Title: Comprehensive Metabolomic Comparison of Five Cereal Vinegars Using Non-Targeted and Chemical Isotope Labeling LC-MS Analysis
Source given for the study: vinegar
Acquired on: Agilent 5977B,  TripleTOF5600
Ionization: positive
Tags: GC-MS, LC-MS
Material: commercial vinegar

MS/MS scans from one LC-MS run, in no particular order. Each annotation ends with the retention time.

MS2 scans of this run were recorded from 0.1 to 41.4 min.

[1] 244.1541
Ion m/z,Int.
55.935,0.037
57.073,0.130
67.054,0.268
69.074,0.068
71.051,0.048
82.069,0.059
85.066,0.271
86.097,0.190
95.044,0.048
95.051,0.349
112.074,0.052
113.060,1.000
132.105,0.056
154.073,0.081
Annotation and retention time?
Composition C12H22NO4+; not identified further. Eluted at 12.0 min.
Peak assignments: 67.054 C5H7+ (C7H15NO4 lost); 85.066 C5H9O+ (C7H13NO3 lost); 86.097 C5H12N+ (C7H10O4 lost); 113.060 C6H9O2+ (C6H13NO2 lost)

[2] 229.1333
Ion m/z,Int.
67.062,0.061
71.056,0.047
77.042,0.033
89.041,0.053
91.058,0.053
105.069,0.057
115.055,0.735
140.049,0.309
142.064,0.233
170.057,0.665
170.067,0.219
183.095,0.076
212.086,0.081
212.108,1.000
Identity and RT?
Ion C14H17N2O+, likely [M+H]+ of C14H16N2O; structure open. Eluted at 11.9 min.
Peak assignments: 105.069 C8H9+ (C6H8N2O lost); 115.055 C9H7+ (C5H10N2O lost); 140.049 C10H6N+ (C4H11NO lost); 212.108 C14H14NO+ (NH3 lost)
Candidates for C14H16N2O [M+H]+, with the chance of each: 3-(1H-indol-3-yl)-N-propan-2-ylprop-2-enamide, CC(C)NC(=O)C=Cc1c[nH]c2ccccc12: 0.12; something else: 0.88

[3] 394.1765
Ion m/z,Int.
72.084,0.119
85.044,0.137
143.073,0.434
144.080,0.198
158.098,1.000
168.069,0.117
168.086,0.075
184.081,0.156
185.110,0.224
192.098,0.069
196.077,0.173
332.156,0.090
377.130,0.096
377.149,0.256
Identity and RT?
Ion C22H24N3O4+, likely [M+H]+ of C22H23N3O4; structure open. Eluted at 11.5 min.
Peak assignments: 143.073 C10H9N+•; 144.080 C10H10N+; 158.098 C11H12N+; 168.069 C11H8N2+•; 192.098 C6H14N3O4+; 196.077 C13H10NO+ (C9H14N2O3 lost); 377.149 C22H21N2O4+ (NH3 lost)
Candidates for C22H23N3O4 [M+H]+, with the chance of each: CC1NC(C(=O)NC(Cc2ccc(O)cc2)C(=O)O)Cc2c1[nH]c1ccccc21 (in silico): 0.15; something else: 0.85

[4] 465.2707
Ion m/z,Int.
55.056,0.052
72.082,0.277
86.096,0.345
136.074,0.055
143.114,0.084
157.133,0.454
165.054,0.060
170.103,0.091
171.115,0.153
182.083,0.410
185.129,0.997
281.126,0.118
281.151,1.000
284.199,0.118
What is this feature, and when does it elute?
Ion C23H37N4O6+, likely [M+H]+ of C23H36N4O6; structure open. Likely class: Polypeptides. Eluted at 12.5 min.
Peak assignments: 72.082 C4H10N+; 86.096 C5H12N+; 157.133 C8H17N2O+; 165.054 C9H9O3+; 182.083 C12H10N2+•; 185.129 C9H17N2O2+; 281.151 C14H21N2O4+ (C9H16N2O2 lost)

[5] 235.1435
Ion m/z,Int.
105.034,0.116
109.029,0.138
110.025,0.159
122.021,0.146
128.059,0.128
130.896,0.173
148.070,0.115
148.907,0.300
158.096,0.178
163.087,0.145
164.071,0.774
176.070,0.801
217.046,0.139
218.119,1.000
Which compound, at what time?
Ion C13H19N2O2+, likely [M+H]+ of C13H18N2O2; structure open. Eluted at 11.8 min.
Peak assignments: 105.034 C7H5O+ (C6H14N2O lost); 109.029 C6H5O2+ (C7H14N2 lost); 110.025 C5H4NO2+ (C8H15N lost); 158.096 C11H12N+ (C2H7NO2 lost); 163.087 C9H11N2O+ (C4H8O lost); 164.071 C9H10NO2+ (C4H9N lost); 176.070 C10H10NO2+ (C3H9N lost); 218.119 C13H16NO2+ (NH3 lost)

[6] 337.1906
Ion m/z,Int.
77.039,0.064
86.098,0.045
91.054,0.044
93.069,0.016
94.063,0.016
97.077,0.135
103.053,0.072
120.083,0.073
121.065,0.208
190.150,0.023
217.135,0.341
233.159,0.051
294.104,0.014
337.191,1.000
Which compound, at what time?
Composition C21H25N2O2+; not identified further. Eluted at 12.0 min.
Peak assignments: 77.039 C6H5+; 91.054 C7H7+; 93.069 C7H9+; 97.077 C5H9N2+; 121.065 C8H9O+; 217.135 C13H17N2O+ (C8H8O lost); 337.191 C21H25N2O2+ precursor

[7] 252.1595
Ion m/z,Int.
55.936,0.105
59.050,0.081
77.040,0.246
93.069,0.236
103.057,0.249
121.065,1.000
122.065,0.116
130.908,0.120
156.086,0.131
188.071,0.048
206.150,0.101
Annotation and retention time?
Composition C14H22NO3+; not identified further. Eluted at 12.0 min.
Peak assignments: 59.050 C3H7O+ (C11H15NO2 lost); 77.040 C6H5+ (C8H17NO3 lost); 93.069 C7H9+ (C7H13NO3 lost); 121.065 C8H9O+ (C6H13NO2 lost)

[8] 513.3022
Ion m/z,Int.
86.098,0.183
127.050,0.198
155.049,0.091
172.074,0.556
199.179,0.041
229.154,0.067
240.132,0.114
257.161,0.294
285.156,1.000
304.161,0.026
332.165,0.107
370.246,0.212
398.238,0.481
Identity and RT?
Ion C23H41N6O7+, likely [M+H]+ of C23H40N6O7; structure open. Likely class: Polypeptides. Eluted at 11.4 min.
Peak assignments: 127.050 C5H7N2O2+; 155.049 C11H7O+; 229.154 C11H21N2O3+; 257.161 C11H21N4O3+; 285.156 C12H21N4O4+; 370.246 C17H32N5O4+ (C6H9NO3 lost)

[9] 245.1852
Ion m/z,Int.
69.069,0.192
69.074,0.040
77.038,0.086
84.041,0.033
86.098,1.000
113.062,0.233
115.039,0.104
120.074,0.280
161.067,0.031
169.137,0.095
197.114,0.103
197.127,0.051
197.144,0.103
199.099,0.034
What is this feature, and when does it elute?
Ion C12H25N2O3+, likely [M+H]+ of C12H24N2O3; structure open. Likely class: Carboxylic acids and derivatives. Eluted at 12.6 min.
Peak assignments: 69.069 C5H9+ (C7H16N2O3 lost); 77.038 C6H5+ (C6H20N2O3 lost); 86.098 C5H12N+ (C7H13NO3 lost); 115.039 C5H7O3+ (C7H18N2 lost)
Candidates for C12H24N2O3 [M+H]+, with the chance of each: Leucylleucine, CC(C)CC(N)C(=O)NC(CC(C)C)C(=O)O: 0.15; H-Leu-Ile-OH, CCC(C)C(NC(=O)C(N)CC(C)C)C(=O)O: 0.06; H-Ile-Leu-OH, CCC(C)C(N)C(=O)NC(CC(C)C)C(=O)O: 0.04; Isoleucylisoleucine, CCC(C)C(N)C(=O)NC(C(=O)O)C(C)CC: 0.03; something else: 0.72

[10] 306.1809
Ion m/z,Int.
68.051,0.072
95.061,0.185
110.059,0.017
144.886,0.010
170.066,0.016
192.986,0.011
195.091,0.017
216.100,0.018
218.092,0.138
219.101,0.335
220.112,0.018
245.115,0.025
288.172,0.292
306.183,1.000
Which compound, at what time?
Ion formula probably C16H24N3O3+. Eluted at 11.4 min.
Peak assignments: 95.061 C5H7N2+; 110.059 C6H8NO+ (C10H16N2O2 lost); 195.091 C13H11N2+ (C3H13NO3 lost); 218.092 C11H12N3O2+ (C5H12O lost); 288.172 C16H22N3O2+ (H2O lost); 306.183 C16H24N3O3+ precursor

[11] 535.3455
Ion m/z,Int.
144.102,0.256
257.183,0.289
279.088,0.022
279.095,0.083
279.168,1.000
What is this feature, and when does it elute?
Ion C26H48N4NaO6+, likely [2M+Na]+ of C13H24N2O3; structure open. Likely class: Carboxylic acids and derivatives. Another ion of the same compound would help confirm this. Eluted at 11.5 min.
Peak assignments: 144.102 C7H14NO2+; 257.183 C11H26N2NaO3+; 279.095 C11H16N2NaO5+

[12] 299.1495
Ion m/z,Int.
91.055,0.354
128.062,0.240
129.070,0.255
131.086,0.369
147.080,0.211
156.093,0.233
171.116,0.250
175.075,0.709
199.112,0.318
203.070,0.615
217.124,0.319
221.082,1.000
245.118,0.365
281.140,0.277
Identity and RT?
C15H22O6, [M+H]+: Hydroheptilidic-acid or an isomer (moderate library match). C12C(=O)OCC1(O)CCC(C(C)C)C2C=C(CO)C(=O)O. Compound class: Lipids and lipid-like molecules > Prenol lipids. Eluted at 11.8 min.
Peak assignments: 91.055 C7H7+; 128.062 C10H8+•; 129.070 C10H9+ (C5H14O6 lost); 131.086 C10H11+ (C5H12O6 lost); 147.080 C10H11O+ (C5H12O5 lost); 156.093 C12H12+•; 199.112 C14H15O+ (CH8O5 lost); 203.070 C12H11O3+ (C3H12O3 lost); 217.124 C14H17O2+ (CH6O4 lost); 221.082 C12H13O4+ (C3H10O2 lost); 245.118 C15H17O3+ (3 H2O lost)

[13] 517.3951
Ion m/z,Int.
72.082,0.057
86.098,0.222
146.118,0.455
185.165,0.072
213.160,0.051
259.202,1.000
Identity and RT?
Composition C26H53N4O6+; not identified further. Likely class: Carboxylic acids and derivatives. Eluted at 12.7 min.
Peak assignments: 86.098 C5H12N+; 146.118 C7H16NO2+; 185.165 C10H21N2O+; 213.160 C11H21N2O2+; 259.202 C13H27N2O3+

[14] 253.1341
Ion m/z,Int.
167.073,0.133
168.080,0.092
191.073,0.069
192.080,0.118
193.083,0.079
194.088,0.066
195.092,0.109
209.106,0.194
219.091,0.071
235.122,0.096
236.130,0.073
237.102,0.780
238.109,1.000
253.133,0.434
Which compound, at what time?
Ion C16H17N2O+, likely [M+H]+ of C16H16N2O; structure open. Eluted at 12.0 min.
Peak assignments: 167.073 C12H9N+•; 168.080 C12H10N+ (C4H7NO lost); 192.080 C14H10N+ (C2H7NO lost); 195.092 C13H11N2+ (C3H6O lost); 209.106 C14H13N2+ (C2H4O lost); 219.091 C15H11N2+ (CH6O lost); 235.122 C16H15N2+ (H2O lost); 237.102 C15H13N2O+ (CH4 lost); 238.109 C15H14N2O+•; 253.133 C16H17N2O+ precursor

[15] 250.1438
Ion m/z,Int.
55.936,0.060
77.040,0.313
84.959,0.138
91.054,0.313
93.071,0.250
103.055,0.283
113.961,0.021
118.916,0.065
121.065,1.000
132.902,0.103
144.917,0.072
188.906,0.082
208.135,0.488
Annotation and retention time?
Composition C14H20NO3+; not identified further. Eluted at 11.9 min.
Peak assignments: 91.054 C7H7+ (C7H13NO3 lost); 93.071 C7H9+ (C7H11NO3 lost); 103.055 C8H7+ (C6H13NO3 lost); 121.065 C8H9O+ (C6H11NO2 lost); 208.135 C12H18NO2+ (C2H2O lost)

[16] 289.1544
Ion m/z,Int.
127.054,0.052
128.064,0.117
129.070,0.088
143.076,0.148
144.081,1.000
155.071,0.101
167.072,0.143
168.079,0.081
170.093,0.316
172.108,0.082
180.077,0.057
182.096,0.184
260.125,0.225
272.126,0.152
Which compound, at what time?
Ion C16H21N2O3+, likely [M+H]+ of C16H20N2O3; structure open. Eluted at 11.4 min.
Peak assignments: 127.054 C10H7+ (C6H14N2O3 lost); 129.070 C10H9+ (C6H12N2O3 lost); 144.081 C10H10N+ (C6H11NO3 lost); 155.071 C8H11O3+ (C8H10N2 lost); 182.096 C13H12N+ (C3H9NO3 lost)

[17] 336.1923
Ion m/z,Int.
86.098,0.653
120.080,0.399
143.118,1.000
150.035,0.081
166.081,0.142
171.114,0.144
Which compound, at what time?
Ion C17H26N3O4+, likely [M+H]+ of C17H25N3O4; structure open. Eluted at 12.5 min.
Peak assignments: 120.080 C8H10N+; 143.118 C7H15N2O+ (C10H11NO3 lost); 166.081 C4H12N3O4+ (C13H14 lost)
Candidates for C17H25N3O4 [M+H]+, with the chance of each: Gly-Leu-Phe, CC(C)CC(NC(=O)CN)C(=O)NC(Cc1ccccc1)C(=O)O: 0.20; Leu-Gly-Phe, CC(C)CC(N)C(=O)NCC(=O)NC(Cc1ccccc1)C(=O)O: 0.05; Val-Ala-Phe, CC(NC(=O)C(N)C(C)C)C(=O)NC(Cc1ccccc1)C(=O)O: 0.04; something else: 0.71

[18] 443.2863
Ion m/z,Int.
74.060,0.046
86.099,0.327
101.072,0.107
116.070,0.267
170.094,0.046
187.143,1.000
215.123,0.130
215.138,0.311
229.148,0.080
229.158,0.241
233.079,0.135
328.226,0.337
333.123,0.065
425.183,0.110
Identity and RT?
Ion C21H39N4O6+, likely [M+H]+ of C21H38N4O6; structure open. Eluted at 11.4 min.
Peak assignments: 74.060 C3H8NO+; 101.072 C4H9N2O+; 116.070 C5H10NO2+; 187.143 C9H19N2O2+; 233.079 C11H11N3O3+•
Candidates for C21H38N4O6 [M+H]+, with the chance of each: CCC(C)C(NC(=O)C(N)C(C)O)C(=O)NC(C(=O)N1CCCC1C(=O)O)C(C)CC (in silico): 0.07; CCC(C)C(NC(=O)C(N)C(C)O)C(=O)NC(CC(C)C)C(=O)N1CCCC1C(=O)O (in silico): 0.04; something else: 0.89
